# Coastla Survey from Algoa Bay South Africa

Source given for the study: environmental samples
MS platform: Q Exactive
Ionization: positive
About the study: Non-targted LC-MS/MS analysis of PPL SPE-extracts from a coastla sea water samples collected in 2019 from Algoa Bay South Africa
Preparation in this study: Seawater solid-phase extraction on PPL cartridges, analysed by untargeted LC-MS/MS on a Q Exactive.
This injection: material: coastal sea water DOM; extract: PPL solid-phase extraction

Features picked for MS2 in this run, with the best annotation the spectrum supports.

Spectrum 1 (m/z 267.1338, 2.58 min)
267.134 100 precursor
166.086 63 C9H12NO2+ (C4H7NO2 lost)
120.081 41 C8H10N+ (C5H9NO4 lost)
249.125 39
250.106 24
221.129 15 C12H17N2O2+ (CH2O2 lost)
231.113 14 C13H15N2O2+ (2 H2O lost)
124.076 13 C7H10NO+ (C6H9NO3 lost)
222.113 12 C12H16NO3+ (CH3NO lost)
161.096 11 C11H13O+ (C2H6N2O3 lost)
151.061 10
204.102 10 C12H14NO2+ (CH5NO2 lost)
249.162 9
232.097 9 C13H14NO3+ (H2O + NH3 lost)
ID: Composition C13H19N2O4+; not identified further. (p = 0.93)

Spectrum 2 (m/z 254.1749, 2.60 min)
254.175 100 precursor
236.164 32 C14H22NO2+ (H2O lost)
154.086 10 C8H12NO2+ (C6H12O lost)
207.138 6 C13H19O2+ (CH5NO lost)
87.045 4 C4H7O2+ (C10H17NO lost)
237.123 3
85.065 3 C5H9O+ (C9H15NO2 lost)
84.045 3 C4H6NO+ (C10H18O2 lost)
236.129 2
179.143 2 C12H19O+ (C2H5NO2 lost)
237.149 2 C14H21O3+ (NH3 lost)
218.153 2
138.091 2 C8H12NO+ (C6H12O2 lost)
208.133 2 C12H18NO2+ (C2H6O lost)
ID: Composition C14H24NO3+; not identified further. (p = 0.99)

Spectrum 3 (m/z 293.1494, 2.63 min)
293.151 100 precursor
275.139 27 C15H19N2O3+ (H2O lost)
136.076 11 C8H10NO+ (C7H11NO3 lost)
247.109 7
247.143 5
182.081 4 C9H12NO3+ (C6H9NO lost)
215.107 4 C14H15O2+ (CH6N2O2 lost)
231.150 4 C14H19N2O+ (CH2O3 lost)
275.103 4
165.055 4 C9H9O3+ (C6H12N2O lost)
187.112 4 C13H15O+ (C2H6N2O3 lost)
84.081 3 C5H10N+
86.097 3 C5H12N+
84.045 3 C4H6NO+
ID: Composition C15H21N2O4+; not identified further. (p = 0.99)
